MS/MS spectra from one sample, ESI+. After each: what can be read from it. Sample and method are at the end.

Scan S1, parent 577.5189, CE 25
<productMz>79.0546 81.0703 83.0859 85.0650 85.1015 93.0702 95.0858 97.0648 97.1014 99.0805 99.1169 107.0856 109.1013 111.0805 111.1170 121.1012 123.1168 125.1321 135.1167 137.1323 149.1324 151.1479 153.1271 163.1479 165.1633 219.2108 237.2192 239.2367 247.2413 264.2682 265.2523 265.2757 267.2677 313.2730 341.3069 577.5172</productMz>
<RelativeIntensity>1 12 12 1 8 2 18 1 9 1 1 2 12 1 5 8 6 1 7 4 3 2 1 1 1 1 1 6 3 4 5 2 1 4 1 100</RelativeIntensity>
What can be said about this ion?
C37H69O4+; most likely C37H70O5 as [M+H-H2O]+. No structure assigned. Likely class: Glycerolipids. RT 11.3 min.
Fragment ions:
  79.0546: C6H7+
  81.0703: C6H9+
  83.0859: C6H11+
  85.0650: C5H9O+
  85.1015: C6H13+
  93.0702: C7H9+
  95.0858: C7H11+
  97.0648: C6H9O+
  97.1014: C7H13+
  99.0805: C6H11O+
  99.1169: C7H15+
  107.0856: C8H11+
  109.1013: C8H13+
  111.1170: C8H15+
  121.1012: C9H13+
  123.1168: C9H15+
  125.1321: C9H17+
  135.1167: C10H15+
  137.1323: C10H17+
  149.1324: C11H17+
  151.1479: C11H19+
  153.1271: C10H17O+
  163.1479: C12H19+
  165.1633: C12H21+
  219.2108: C16H27+
  239.2367: C16H31O+
  247.2413: C18H31+
  265.2523: C18H33O+
  267.2677: C18H35O+
  313.2730: C19H37O3+
  577.5172: precursor

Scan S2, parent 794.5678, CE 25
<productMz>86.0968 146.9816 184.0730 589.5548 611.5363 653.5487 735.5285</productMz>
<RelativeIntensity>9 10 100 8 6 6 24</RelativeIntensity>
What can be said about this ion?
Composition C45H81NO8P+; not identified further. Likely class: Glycerophospholipids. RT 11.3 min.
Fragment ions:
  86.0968: C5H12N+
  184.0730: C5H15NO4P+
  589.5548: C39H73O3+

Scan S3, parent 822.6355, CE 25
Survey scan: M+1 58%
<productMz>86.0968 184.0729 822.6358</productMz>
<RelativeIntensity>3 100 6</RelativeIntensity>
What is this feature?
C48H89NO7P+; most likely C48H88NO7P as [M+H]+. No structure assigned. RT 11.3 min.
Fragment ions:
  184.0729: C5H15NO4P+
  822.6358: precursor

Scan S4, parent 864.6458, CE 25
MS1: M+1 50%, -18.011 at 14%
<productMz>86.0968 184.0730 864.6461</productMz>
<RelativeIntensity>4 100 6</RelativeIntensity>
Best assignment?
C50H91NO8P+; most likely C50H90NO8P as [M+H]+. No structure assigned. Likely class: Glycerophospholipids. RT 11.3 min.
Fragment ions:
  184.0730: C5H15NO4P+
  864.6461: precursor

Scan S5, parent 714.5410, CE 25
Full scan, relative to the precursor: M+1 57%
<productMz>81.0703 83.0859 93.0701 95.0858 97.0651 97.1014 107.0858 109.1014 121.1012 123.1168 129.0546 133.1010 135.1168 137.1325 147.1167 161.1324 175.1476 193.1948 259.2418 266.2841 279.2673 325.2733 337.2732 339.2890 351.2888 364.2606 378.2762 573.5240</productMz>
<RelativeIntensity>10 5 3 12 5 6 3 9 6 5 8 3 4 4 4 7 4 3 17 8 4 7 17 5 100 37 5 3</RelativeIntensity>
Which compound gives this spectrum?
C40H77NO7P+; most likely C40H76NO7P as [M+H]+. No structure assigned. Likely class: Glycerophospholipids. RT 11.3 min.
Fragment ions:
  81.0703: C6H9+
  83.0859: C6H11+
  95.0858: C7H11+
  97.0651: C6H9O+
  97.1014: C7H13+
  109.1014: C8H13+
  121.1012: C9H13+
  123.1168: C9H15+
  129.0546: C6H9O3+
  135.1168: C10H15+
  161.1324: C12H17+
  259.2418: C19H31+
  266.2841: C18H36N+
  325.2733: C20H37O3+
  337.2732: C21H37O3+
  339.2890: C21H39O3+
  351.2888: C22H39O3+
  364.2606: C18H39NO4P+
  378.2762: C19H41NO4P+

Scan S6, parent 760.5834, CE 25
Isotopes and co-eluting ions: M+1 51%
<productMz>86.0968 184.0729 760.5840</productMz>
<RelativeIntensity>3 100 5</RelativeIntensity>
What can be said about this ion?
C42H83NO8P+; most likely C42H82NO8P as [M+H]+. No structure assigned. Likely class: Glycerophospholipids. RT 11.3 min.
Fragment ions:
  184.0729: C5H15NO4P+
  760.5840: precursor

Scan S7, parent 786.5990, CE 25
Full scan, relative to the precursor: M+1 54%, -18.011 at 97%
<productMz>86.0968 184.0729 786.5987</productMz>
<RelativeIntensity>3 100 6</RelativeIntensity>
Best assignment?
Composition C44H85NO8P+; not identified further. Likely class: Glycerophospholipids. RT 11.3 min.
Fragment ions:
  184.0729: C5H15NO4P+
  786.5987: precursor

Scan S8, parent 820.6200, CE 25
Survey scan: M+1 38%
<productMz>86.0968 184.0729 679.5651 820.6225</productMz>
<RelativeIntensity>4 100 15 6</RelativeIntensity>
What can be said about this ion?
[M+H]+ of PC O-40:6, C48H86NO7P (rule-based lipid annotation). Only the total of carbons and double bonds is known. RT 11.3 min.
Fragment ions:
  184.0729: C5H15NO4P+
  820.6225: precursor

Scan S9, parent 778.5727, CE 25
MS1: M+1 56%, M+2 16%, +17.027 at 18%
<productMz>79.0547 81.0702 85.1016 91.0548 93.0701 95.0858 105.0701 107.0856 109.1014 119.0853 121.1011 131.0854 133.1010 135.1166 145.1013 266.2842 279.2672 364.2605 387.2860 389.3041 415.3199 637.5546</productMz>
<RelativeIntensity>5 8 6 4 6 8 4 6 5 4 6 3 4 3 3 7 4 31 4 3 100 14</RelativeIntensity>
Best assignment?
C45H81NO7P+; most likely C45H80NO7P as [M+H]+. No structure assigned. RT 11.3 min.
Fragment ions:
  79.0547: C6H7+
  81.0702: C6H9+
  85.1016: C6H13+
  93.0701: C7H9+
  95.0858: C7H11+
  107.0856: C8H11+
  109.1014: C8H13+
  119.0853: C9H11+
  121.1011: C9H13+
  266.2842: C18H36N+
  364.2605: C18H39NO4P+
  415.3199: C27H43O3+

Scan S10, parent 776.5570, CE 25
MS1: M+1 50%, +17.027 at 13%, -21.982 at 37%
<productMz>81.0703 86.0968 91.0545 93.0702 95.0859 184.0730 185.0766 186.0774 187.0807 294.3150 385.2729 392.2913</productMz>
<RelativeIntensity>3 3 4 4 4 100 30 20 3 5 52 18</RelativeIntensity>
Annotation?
Composition C45H79NO7P+; not identified further. Likely class: Glycerophospholipids. RT 11.3 min.
Fragment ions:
  184.0730: C5H15NO4P+
  294.3150: C20H40N+
  392.2913: C24H40O4+•

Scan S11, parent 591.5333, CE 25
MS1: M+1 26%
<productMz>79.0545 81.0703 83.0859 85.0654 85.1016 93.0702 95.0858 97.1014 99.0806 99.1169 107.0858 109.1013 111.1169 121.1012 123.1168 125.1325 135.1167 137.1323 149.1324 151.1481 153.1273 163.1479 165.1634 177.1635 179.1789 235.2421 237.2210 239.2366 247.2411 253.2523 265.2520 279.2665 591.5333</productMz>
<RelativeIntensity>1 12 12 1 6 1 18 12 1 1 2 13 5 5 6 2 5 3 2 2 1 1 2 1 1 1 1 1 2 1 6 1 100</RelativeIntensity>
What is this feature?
C38H71O4+; most likely C38H72O5 as [M+H-H2O]+. No structure assigned. Likely class: Glycerolipids. RT 11.3 min.
Fragment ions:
  81.0703: C6H9+
  83.0859: C6H11+
  85.0654: C5H9O+
  85.1016: C6H13+
  93.0702: C7H9+
  95.0858: C7H11+
  97.1014: C7H13+
  107.0858: C8H11+
  109.1013: C8H13+
  111.1169: C8H15+
  121.1012: C9H13+
  123.1168: C9H15+
  125.1325: C9H17+
  135.1167: C10H15+
  137.1323: C10H17+
  149.1324: C11H17+
  151.1481: C11H19+
  153.1273: C10H17O+
  163.1479: C12H19+
  165.1634: C12H21+
  177.1635: C13H21+
  179.1789: C13H23+
  235.2421: C17H31+
  237.2210: C16H29O+
  239.2366: C16H31O+
  253.2523: C17H33O+
  265.2520: C18H33O+
  591.5333: precursor

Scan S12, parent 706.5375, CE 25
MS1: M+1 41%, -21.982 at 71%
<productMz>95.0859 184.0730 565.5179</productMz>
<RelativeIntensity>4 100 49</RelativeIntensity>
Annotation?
Composition C38H77NO8P+; not identified further. Likely class: Glycerophospholipids. RT 11.3 min.
Fragment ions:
  184.0730: C5H15NO4P+
  565.5179: C36H69O4+

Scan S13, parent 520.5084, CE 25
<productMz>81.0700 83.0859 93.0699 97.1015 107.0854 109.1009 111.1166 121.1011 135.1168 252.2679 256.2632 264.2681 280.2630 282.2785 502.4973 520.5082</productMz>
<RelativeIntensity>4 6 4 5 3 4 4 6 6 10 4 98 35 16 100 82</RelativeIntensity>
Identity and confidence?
Lipid: Cer 18:1;O2/16:0 (C34H67NO3, [M+H-H2O]+). RT 11.3 min.
Fragment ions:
  81.0700: C6H9+
  83.0859: C6H11+
  97.1015: C7H13+
  121.1011: C9H13+
  135.1168: C10H15+
  252.2679: C17H34N+
  256.2632: C16H34NO+
  264.2681: C18H34N+
  280.2630: C18H34NO+
  282.2785: C18H36NO+
  502.4973: C34H64NO+ (H2O lost)
  520.5082: precursor

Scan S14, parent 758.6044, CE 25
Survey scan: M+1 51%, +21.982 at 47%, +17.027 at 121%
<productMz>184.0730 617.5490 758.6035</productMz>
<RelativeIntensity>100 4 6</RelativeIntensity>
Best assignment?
C43H85NO7P+; most likely C43H84NO7P as [M+H]+. No structure assigned. Likely class: Glycerophospholipids. RT 11.4 min.
Fragment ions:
  184.0730: C5H15NO4P+
  617.5490: C40H73O4+
  758.6035: precursor

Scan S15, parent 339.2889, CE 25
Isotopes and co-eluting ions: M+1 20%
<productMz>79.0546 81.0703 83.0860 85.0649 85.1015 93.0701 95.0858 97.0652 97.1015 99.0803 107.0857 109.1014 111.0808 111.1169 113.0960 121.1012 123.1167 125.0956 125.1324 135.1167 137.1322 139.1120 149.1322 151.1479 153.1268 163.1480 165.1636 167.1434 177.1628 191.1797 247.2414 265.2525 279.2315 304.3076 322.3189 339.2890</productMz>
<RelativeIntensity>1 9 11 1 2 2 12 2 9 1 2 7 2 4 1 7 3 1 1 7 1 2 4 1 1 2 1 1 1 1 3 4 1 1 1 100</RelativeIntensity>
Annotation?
Composition C21H39O3+; not identified further. RT 11.4 min.
Fragment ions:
  79.0546: C6H7+
  81.0703: C6H9+
  83.0860: C6H11+
  85.0649: C5H9O+
  85.1015: C6H13+
  93.0701: C7H9+
  95.0858: C7H11+
  97.0652: C6H9O+
  97.1015: C7H13+
  99.0803: C6H11O+
  107.0857: C8H11+
  109.1014: C8H13+
  111.0808: C7H11O+
  111.1169: C8H15+
  113.0960: C7H13O+
  121.1012: C9H13+
  123.1167: C9H15+
  125.0956: C8H13O+
  125.1324: C9H17+
  135.1167: C10H15+
  137.1322: C10H17+
  139.1120: C9H15O+
  149.1322: C11H17+
  151.1479: C11H19+
  153.1268: C10H17O+
  163.1480: C12H19+
  165.1636: C12H21+
  167.1434: C11H19O+
  191.1797: C14H23+
  247.2414: C18H31+ (C3H8O3 lost)
  265.2525: C18H33O+ (C3H6O2 lost)
  279.2315: C18H31O2+ (C3H8O lost)
  339.2890: precursor

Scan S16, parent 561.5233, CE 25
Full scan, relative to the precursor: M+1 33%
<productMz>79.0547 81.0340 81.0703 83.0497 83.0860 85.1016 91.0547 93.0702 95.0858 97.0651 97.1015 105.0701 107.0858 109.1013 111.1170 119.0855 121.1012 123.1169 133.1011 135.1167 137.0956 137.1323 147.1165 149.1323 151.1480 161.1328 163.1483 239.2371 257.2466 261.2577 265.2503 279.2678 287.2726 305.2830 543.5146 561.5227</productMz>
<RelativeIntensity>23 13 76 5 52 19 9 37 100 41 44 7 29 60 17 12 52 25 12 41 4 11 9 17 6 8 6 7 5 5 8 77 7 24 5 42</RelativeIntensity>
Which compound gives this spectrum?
Tentative composition C37H69O3+. RT 11.4 min.
Fragment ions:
  79.0547: C6H7+
  81.0340: C5H5O+
  81.0703: C6H9+
  83.0497: C5H7O+
  83.0860: C6H11+
  85.1016: C6H13+
  91.0547: C7H7+
  93.0702: C7H9+
  95.0858: C7H11+
  97.0651: C6H9O+
  97.1015: C7H13+
  105.0701: C8H9+
  107.0858: C8H11+
  109.1013: C8H13+
  111.1170: C8H15+
  119.0855: C9H11+
  121.1012: C9H13+
  123.1169: C9H15+
  133.1011: C10H13+
  135.1167: C10H15+
  137.0956: C9H13O+
  137.1323: C10H17+
  147.1165: C11H15+
  149.1323: C11H17+
  151.1480: C11H19+
  161.1328: C12H17+
  163.1483: C12H19+
  239.2371: C16H31O+
  261.2577: C19H33+
  279.2678: C19H35O+
  287.2726: C21H35+
  543.5146: C37H67O2+ (H2O lost)
  561.5227: precursor

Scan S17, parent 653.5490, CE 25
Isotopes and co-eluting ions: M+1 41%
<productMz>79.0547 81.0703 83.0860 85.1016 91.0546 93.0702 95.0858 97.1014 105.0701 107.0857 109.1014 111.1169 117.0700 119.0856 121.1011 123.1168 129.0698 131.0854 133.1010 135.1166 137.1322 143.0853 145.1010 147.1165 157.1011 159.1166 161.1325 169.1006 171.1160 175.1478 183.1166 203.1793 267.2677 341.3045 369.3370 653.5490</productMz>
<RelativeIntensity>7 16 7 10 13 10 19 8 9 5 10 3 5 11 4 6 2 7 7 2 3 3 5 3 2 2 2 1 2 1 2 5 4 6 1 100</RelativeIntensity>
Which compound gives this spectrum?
Composition C43H73O4+; not identified further. Likely class: Glycerolipids. RT 11.4 min.
Fragment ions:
  79.0547: C6H7+
  81.0703: C6H9+
  83.0860: C6H11+
  85.1016: C6H13+
  91.0546: C7H7+
  93.0702: C7H9+
  95.0858: C7H11+
  97.1014: C7H13+
  105.0701: C8H9+
  107.0857: C8H11+
  109.1014: C8H13+
  111.1169: C8H15+
  117.0700: C9H9+
  119.0856: C9H11+
  121.1011: C9H13+
  123.1168: C9H15+
  129.0698: C10H9+
  131.0854: C10H11+
  133.1010: C10H13+
  135.1166: C10H15+
  137.1322: C10H17+
  143.0853: C11H11+
  145.1010: C11H13+
  147.1165: C11H15+
  157.1011: C12H13+
  159.1166: C12H15+
  161.1325: C12H17+
  169.1006: C13H13+
  171.1160: C13H15+
  175.1478: C13H19+
  183.1166: C14H15+
  203.1793: C15H23+
  267.2677: C18H35O+
  341.3045: C21H41O3+
  369.3370: C23H45O3+
  653.5490: precursor

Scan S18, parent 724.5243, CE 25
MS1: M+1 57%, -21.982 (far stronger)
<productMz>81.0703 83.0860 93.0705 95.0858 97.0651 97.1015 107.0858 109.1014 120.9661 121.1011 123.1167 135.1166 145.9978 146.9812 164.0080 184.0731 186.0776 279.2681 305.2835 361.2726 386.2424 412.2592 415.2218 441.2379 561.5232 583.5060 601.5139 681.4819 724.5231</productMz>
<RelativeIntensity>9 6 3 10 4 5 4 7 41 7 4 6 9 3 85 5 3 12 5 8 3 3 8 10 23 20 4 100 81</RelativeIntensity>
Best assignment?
Composition C39H76NNaO7P+; not identified further. Likely class: Glycerophospholipids. RT 11.4 min.
Fragment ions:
  81.0703: C6H9+
  83.0860: C6H11+
  95.0858: C7H11+
  97.0651: C6H9O+
  97.1015: C7H13+
  109.1014: C8H13+
  121.1011: C9H13+
  135.1166: C10H15+
  145.9978: C2H6NNaO3P+
  164.0080: C2H8NNaO4P+
  279.2681: C19H35O+
  305.2835: C21H37O+
  361.2726: C21H38NaO3+
  415.2218: C19H37NaO6P+
  441.2379: C21H39NaO6P+
  583.5060: C37H68NaO3+
  681.4819: C37H71NaO7P+ (C2H5N lost)
  724.5231: precursor

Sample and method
Sample origin: Homo sapiens
Instrument: ABI Sciex 6600 TripleTOF
Study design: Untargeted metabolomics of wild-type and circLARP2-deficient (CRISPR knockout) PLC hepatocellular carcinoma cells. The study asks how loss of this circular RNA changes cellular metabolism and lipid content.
Material: Cultured cells
Genotype: wild type
Strain: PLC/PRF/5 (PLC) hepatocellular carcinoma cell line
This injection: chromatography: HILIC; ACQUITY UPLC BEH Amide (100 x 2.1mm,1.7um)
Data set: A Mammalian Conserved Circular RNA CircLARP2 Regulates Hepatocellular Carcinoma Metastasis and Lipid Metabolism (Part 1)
